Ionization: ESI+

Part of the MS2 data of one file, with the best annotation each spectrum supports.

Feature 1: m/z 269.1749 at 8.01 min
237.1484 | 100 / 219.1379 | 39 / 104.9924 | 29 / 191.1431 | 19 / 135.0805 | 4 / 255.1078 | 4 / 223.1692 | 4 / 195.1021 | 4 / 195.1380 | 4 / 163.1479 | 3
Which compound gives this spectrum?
Ion C15H25O4+, likely [M+H]+ of C15H24O4; structure open. Estimated probability 0.82.
Assigned peaks: m/z 237.1484 C14H21O3+ (CH4O lost); m/z 223.1692 C14H23O2+ (CH2O2 lost); m/z 219.1379 C14H19O2+ (CH6O2 lost); m/z 191.1431 C13H19O+ (C2H6O3 lost); m/z 135.0805 C9H11O+

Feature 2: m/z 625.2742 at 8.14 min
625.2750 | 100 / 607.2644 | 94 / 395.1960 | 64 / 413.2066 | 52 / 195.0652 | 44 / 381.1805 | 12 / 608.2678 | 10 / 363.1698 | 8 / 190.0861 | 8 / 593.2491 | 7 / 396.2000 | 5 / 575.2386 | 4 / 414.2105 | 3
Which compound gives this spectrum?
Ion C33H41N2O10+, likely [M+H]+ of C33H40N2O10; structure open. Estimated probability 0.98.
Possible structures for C33H40N2O10 [M+H]+ (probability): 13% COC(=O)C1C2CC3c4[nH]c5cc(OC)ccc5c4C(O)CN3CC2CC(OC(=O)c2cc(OC)c(OC)c(OC)c2)C1OC (in silico); 5% COC(=O)C1C2CC3c4[nH]c5cc(OC)ccc5c4CC[N+]3([O-])CC2CC(OC(=O)c2cc(OC)c(OC)c(OC)c2)C1OC; 3% COC(=O)C1C2CC3c4c(c5ccc(OC)cc5n4O)CCN3CC2CC(OC(=O)c2cc(OC)c(OC)c(OC)c2)C1OC; 79% none of these
Assigned peaks: m/z 625.2750 C33H41N2O10+ (precursor); m/z 607.2644 C33H39N2O9+ (H2O lost); m/z 593.2491 C32H37N2O9+ (CH4O lost); m/z 575.2386 C32H35N2O8+ (CH6O2 lost); m/z 413.2066 C23H29N2O5+; m/z 395.1960 C23H27N2O4+; m/z 381.1805 C22H25N2O4+; m/z 363.1698 C22H23N2O3+; m/z 195.0652 C10H11O4+; m/z 190.0861 C11H12NO2+

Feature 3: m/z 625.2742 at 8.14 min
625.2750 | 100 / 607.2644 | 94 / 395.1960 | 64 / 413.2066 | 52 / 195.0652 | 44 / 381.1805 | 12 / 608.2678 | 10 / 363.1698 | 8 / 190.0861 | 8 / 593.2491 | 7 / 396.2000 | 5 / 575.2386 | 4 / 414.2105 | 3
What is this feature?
Ion C33H41N2O10+, likely [M+H]+ of C33H40N2O10; structure open. Estimated probability 0.98.
Possible structures for C33H40N2O10 [M+H]+ (probability): 13% COC(=O)C1C2CC3c4[nH]c5cc(OC)ccc5c4C(O)CN3CC2CC(OC(=O)c2cc(OC)c(OC)c(OC)c2)C1OC (in silico); 5% COC(=O)C1C2CC3c4[nH]c5cc(OC)ccc5c4CC[N+]3([O-])CC2CC(OC(=O)c2cc(OC)c(OC)c(OC)c2)C1OC; 3% COC(=O)C1C2CC3c4c(c5ccc(OC)cc5n4O)CCN3CC2CC(OC(=O)c2cc(OC)c(OC)c(OC)c2)C1OC; 79% none of these
Assigned peaks: m/z 625.2750 C33H41N2O10+ (precursor); m/z 607.2644 C33H39N2O9+ (H2O lost); m/z 593.2491 C32H37N2O9+ (CH4O lost); m/z 575.2386 C32H35N2O8+ (CH6O2 lost); m/z 413.2066 C23H29N2O5+; m/z 395.1960 C23H27N2O4+; m/z 381.1805 C22H25N2O4+; m/z 363.1698 C22H23N2O3+; m/z 195.0652 C10H11O4+; m/z 190.0861 C11H12NO2+

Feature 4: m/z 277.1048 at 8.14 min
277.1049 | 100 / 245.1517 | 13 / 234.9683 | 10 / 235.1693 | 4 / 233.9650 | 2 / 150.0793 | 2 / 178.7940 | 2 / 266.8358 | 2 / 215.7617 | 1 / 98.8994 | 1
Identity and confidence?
Unknown.

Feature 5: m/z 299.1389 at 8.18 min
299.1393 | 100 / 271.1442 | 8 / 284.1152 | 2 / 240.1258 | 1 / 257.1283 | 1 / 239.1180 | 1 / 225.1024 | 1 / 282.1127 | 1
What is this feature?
Formula only (level 4): C17H18N2O3, [M+H]+.
Assigned peaks: m/z 299.1393 C17H19N2O3+ (precursor); m/z 284.1152 C16H16N2O3+•; m/z 282.1127 C17H16NO3+ (NH3 lost); m/z 271.1442 C16H19N2O2+ (CO lost); m/z 257.1283 C15H17N2O2+ (C2H2O lost); m/z 240.1258 C15H16N2O+•; m/z 239.1180 C15H15N2O+ (C2H4O2 lost); m/z 225.1024 C14H13N2O+ (C3H6O2 lost)

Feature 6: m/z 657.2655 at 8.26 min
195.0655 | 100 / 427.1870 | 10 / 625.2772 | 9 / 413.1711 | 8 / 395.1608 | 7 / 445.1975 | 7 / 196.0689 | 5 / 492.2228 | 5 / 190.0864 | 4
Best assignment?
Ion C33H41N2O12+, likely [M+H]+ of C33H40N2O12; structure open. Estimated probability 0.98.
Assigned peaks: m/z 492.2228 C25H34NO9+; m/z 445.1975 C23H29N2O7+; m/z 427.1870 C23H27N2O6+; m/z 413.1711 C22H25N2O6+; m/z 395.1608 C22H23N2O5+; m/z 195.0655 C10H11O4+; m/z 190.0864 C11H12NO2+

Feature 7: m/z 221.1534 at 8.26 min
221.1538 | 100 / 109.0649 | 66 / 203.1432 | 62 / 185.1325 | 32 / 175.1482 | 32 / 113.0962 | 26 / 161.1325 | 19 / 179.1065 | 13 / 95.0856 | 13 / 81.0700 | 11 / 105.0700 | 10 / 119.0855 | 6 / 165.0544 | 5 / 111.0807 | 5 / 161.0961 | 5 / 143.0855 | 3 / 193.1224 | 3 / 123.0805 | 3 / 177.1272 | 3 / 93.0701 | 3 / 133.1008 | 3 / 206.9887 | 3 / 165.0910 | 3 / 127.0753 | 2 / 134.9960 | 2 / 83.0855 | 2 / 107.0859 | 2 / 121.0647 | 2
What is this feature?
The ion is C14H21O2+. Estimated probability 0.99.
Assigned peaks: m/z 221.1538 C14H21O2+ (precursor); m/z 203.1432 C14H19O+ (H2O lost); m/z 193.1224 C12H17O2+ (C2H4 lost); m/z 185.1325 C14H17+ (2 H2O lost); m/z 179.1065 C11H15O2+ (C3H6 lost); m/z 177.1272 C12H17O+ (C2H4O lost); m/z 175.1482 C13H19+ (CH2O2 lost); m/z 165.0910 C10H13O2+ (C4H8 lost); m/z 161.1325 C12H17+ (C2H4O2 lost); m/z 161.0961 C11H13O+ (C3H8O lost); m/z 143.0855 C11H11+ (C3H10O2 lost); m/z 133.1008 C10H13+ (C4H8O2 lost); m/z 123.0805 C8H11O+ (C6H10O lost); m/z 119.0855 C9H11+; m/z 113.0962 C7H13O+; m/z 111.0807 C7H11O+; m/z 109.0649 C7H9O+; m/z 105.0700 C8H9+; m/z 95.0856 C7H11+; m/z 93.0701 C7H9+; m/z 81.0700 C6H9+

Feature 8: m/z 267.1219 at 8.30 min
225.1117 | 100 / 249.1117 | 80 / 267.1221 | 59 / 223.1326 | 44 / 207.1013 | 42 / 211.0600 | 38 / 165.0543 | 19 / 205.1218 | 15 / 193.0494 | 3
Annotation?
The ion is C14H19O5+. Estimated probability 1.00.
Assigned peaks: m/z 267.1221 C14H19O5+ (precursor); m/z 249.1117 C14H17O4+ (H2O lost); m/z 225.1117 C12H17O4+ (C2H2O lost); m/z 223.1326 C13H19O3+ (CO2 lost); m/z 211.0600 C10H11O5+ (C4H8 lost); m/z 207.1013 C12H15O3+ (C2H4O2 lost); m/z 205.1218 C13H17O2+ (CH2O3 lost); m/z 165.0543 C9H9O3+

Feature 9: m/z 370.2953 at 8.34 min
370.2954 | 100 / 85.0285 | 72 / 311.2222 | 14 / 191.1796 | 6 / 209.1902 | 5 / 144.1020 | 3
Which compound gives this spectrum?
Level 3: CAR 14:1 | C21H39NO4 | [M+H]+. Double-bond position and branching are not determined.
Assigned peaks: m/z 370.2954 C21H40NO4+ (precursor); m/z 311.2222 C18H31O4+ (C3H9N lost); m/z 209.1902 C14H25O+; m/z 191.1796 C14H23+; m/z 85.0285 C4H5O2+

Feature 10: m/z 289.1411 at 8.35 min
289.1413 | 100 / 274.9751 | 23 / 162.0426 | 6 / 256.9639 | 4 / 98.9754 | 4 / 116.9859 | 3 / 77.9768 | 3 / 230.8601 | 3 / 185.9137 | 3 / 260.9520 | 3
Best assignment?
Not annotated.

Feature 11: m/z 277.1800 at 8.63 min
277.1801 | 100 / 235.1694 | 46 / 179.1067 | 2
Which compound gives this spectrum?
The ion is C17H25O3+. Estimated probability 0.99.
Assigned peaks: m/z 277.1801 C17H25O3+ (precursor); m/z 235.1694 C15H23O2+ (C2H2O lost)

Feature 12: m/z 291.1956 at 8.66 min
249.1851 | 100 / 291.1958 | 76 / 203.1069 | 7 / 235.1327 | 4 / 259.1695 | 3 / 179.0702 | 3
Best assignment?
The ion is C18H27O3+. Estimated probability 1.00.
Assigned peaks: m/z 291.1958 C18H27O3+ (precursor); m/z 249.1851 C16H25O2+ (C2H2O lost); m/z 203.1069 C13H15O2+ (C5H12O lost)

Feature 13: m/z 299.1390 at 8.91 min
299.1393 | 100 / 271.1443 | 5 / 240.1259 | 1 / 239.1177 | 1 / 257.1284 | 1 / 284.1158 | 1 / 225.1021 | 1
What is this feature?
Level 4: C17H19N2O3+.
Assigned peaks: m/z 299.1393 C17H19N2O3+ (precursor); m/z 284.1158 C16H16N2O3+•; m/z 271.1443 C16H19N2O2+ (CO lost); m/z 257.1284 C15H17N2O2+ (C2H2O lost); m/z 240.1259 C15H16N2O+•; m/z 239.1177 C15H15N2O+ (C2H4O2 lost); m/z 225.1021 C14H13N2O+ (C3H6O2 lost)

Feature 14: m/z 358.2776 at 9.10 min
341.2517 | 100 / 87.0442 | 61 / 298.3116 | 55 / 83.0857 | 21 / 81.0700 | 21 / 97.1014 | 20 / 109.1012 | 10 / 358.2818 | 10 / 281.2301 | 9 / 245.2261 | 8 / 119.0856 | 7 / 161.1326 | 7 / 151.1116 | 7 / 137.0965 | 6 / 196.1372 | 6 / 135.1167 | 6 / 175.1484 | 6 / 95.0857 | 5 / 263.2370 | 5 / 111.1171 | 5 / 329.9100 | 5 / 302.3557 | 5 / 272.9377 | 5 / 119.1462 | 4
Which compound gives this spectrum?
Best ion formula, uncertain: C20H40NO2S+. Estimated probability 0.76.
Assigned peaks: m/z 358.2818 C20H40NO2S+ (precursor); m/z 341.2517 C20H37O2S+ (NH3 lost); m/z 298.3116 C19H40NO+ (COS lost); m/z 281.2301 C18H33S+ (C2H7NO2 lost); m/z 263.2370 C18H31O+ (C2H9NOS lost); m/z 245.2261 C18H29+; m/z 175.1484 C13H19+; m/z 161.1326 C12H17+; m/z 151.1116 C10H15O+; m/z 137.0965 C9H13O+; m/z 135.1167 C10H15+; m/z 119.0856 C9H11+; m/z 111.1171 C8H15+; m/z 109.1012 C8H13+; m/z 97.1014 C7H13+; m/z 95.0857 C7H11+; m/z 87.0442 C4H7O2+; m/z 83.0857 C6H11+; m/z 81.0700 C6H9+

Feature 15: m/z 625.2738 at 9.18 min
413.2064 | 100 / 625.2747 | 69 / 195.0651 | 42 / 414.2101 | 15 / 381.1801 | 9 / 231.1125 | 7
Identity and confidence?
Ion C33H41N2O10+, likely [M+H]+ of C33H40N2O10; structure open. Estimated probability 0.99.
Possible structures for C33H40N2O10 [M+H]+ (probability): 13% COC(=O)C1C2CC3N(CCC34C(=O)Nc3cc(OC)ccc34)CC2CC(OC(=O)c2cc(OC)c(OC)c(OC)c2)C1OC (in silico); 3% COC(=O)C1C2CC3C4=Nc5cc(OC)c(O)cc5C4CCN3CC2CC(OC(=O)c2cc(OC)c(OC)c(OC)c2)C1OC (in silico); 84% none of these
Assigned peaks: m/z 625.2747 C33H41N2O10+ (precursor); m/z 413.2064 C23H29N2O5+; m/z 381.1801 C22H25N2O4+; m/z 231.1125 C13H15N2O2+; m/z 195.0651 C10H11O4+

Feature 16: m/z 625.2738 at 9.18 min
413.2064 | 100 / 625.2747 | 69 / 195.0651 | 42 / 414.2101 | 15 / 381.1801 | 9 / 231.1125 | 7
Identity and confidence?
Ion C33H41N2O10+, likely [M+H]+ of C33H40N2O10; structure open. Estimated probability 0.99.
Possible structures for C33H40N2O10 [M+H]+ (probability): 13% COC(=O)C1C2CC3N(CCC34C(=O)Nc3cc(OC)ccc34)CC2CC(OC(=O)c2cc(OC)c(OC)c(OC)c2)C1OC (in silico); 3% COC(=O)C1C2CC3C4=Nc5cc(OC)c(O)cc5C4CCN3CC2CC(OC(=O)c2cc(OC)c(OC)c(OC)c2)C1OC (in silico); 84% none of these
Assigned peaks: m/z 625.2747 C33H41N2O10+ (precursor); m/z 413.2064 C23H29N2O5+; m/z 381.1801 C22H25N2O4+; m/z 231.1125 C13H15N2O2+; m/z 195.0651 C10H11O4+

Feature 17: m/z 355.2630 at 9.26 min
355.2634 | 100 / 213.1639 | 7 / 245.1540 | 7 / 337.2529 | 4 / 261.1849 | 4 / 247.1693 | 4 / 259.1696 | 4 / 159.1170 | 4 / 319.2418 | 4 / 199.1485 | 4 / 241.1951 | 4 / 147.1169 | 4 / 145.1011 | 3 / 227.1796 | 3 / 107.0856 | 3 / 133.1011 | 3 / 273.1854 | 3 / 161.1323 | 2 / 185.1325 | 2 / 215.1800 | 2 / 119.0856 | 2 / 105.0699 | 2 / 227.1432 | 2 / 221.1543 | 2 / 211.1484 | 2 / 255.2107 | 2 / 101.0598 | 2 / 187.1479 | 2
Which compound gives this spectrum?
The ion is C24H35O2+. Likely class: Steroids and steroid derivatives. Estimated probability 1.00.
Assigned peaks: m/z 355.2634 C24H35O2+ (precursor); m/z 337.2529 C24H33O+ (H2O lost); m/z 319.2418 C24H31+ (2 H2O lost); m/z 273.1854 C18H25O2+ (C6H10 lost); m/z 261.1849 C17H25O2+ (C7H10 lost); m/z 259.1696 C17H23O2+ (C7H12 lost); m/z 255.2107 C19H27+; m/z 247.1693 C16H23O2+; m/z 245.1540 C16H21O2+; m/z 241.1951 C18H25+; m/z 227.1796 C17H23+; m/z 227.1432 C16H19O+; m/z 221.1543 C14H21O2+; m/z 215.1800 C16H23+; m/z 213.1639 C16H21+; m/z 211.1484 C16H19+; m/z 199.1485 C15H19+; m/z 187.1479 C14H19+; m/z 185.1325 C14H17+; m/z 161.1323 C12H17+; m/z 159.1170 C12H15+; m/z 147.1169 C11H15+; m/z 145.1011 C11H13+; m/z 133.1011 C10H13+; m/z 119.0856 C9H11+; m/z 107.0856 C8H11+; m/z 105.0699 C8H9+; m/z 101.0598 C5H9O2+

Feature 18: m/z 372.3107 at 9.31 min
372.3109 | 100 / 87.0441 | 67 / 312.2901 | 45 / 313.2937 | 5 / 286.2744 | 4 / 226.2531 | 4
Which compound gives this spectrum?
The ion is C21H42NO4+. Estimated probability 0.99.
Assigned peaks: m/z 372.3109 C21H42NO4+ (precursor); m/z 312.2901 C19H38NO2+ (C2H4O2 lost); m/z 286.2744 C17H36NO2+ (C4H6O2 lost); m/z 226.2531 C15H32N+; m/z 87.0441 C4H7O2+

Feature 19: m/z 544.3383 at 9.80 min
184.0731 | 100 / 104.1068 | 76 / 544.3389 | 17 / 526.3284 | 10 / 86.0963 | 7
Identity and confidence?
Level 3: LPC 20:4 | C28H50NO7P | [M+H]+.
Assigned peaks: m/z 544.3389 C28H51NO7P+ (precursor); m/z 526.3284 C28H49NO6P+ (H2O lost); m/z 184.0731 C5H15NO4P+; m/z 104.1068 C5H14NO+; m/z 86.0963 C5H12N+

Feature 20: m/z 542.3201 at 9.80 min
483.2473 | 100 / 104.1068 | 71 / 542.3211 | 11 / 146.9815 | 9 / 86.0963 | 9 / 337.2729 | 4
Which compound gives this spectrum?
Ion C26H50NNaO7P+, likely [M+Na]+ of C26H50NO7P; structure open. Estimated probability 0.97.
Assigned peaks: m/z 542.3211 C26H50NNaO7P+ (precursor); m/z 483.2473 C23H41NaO7P+ (C3H9N lost); m/z 146.9815 C2H5NaO4P+; m/z 104.1068 C5H14NO+; m/z 86.0963 C5H12N+
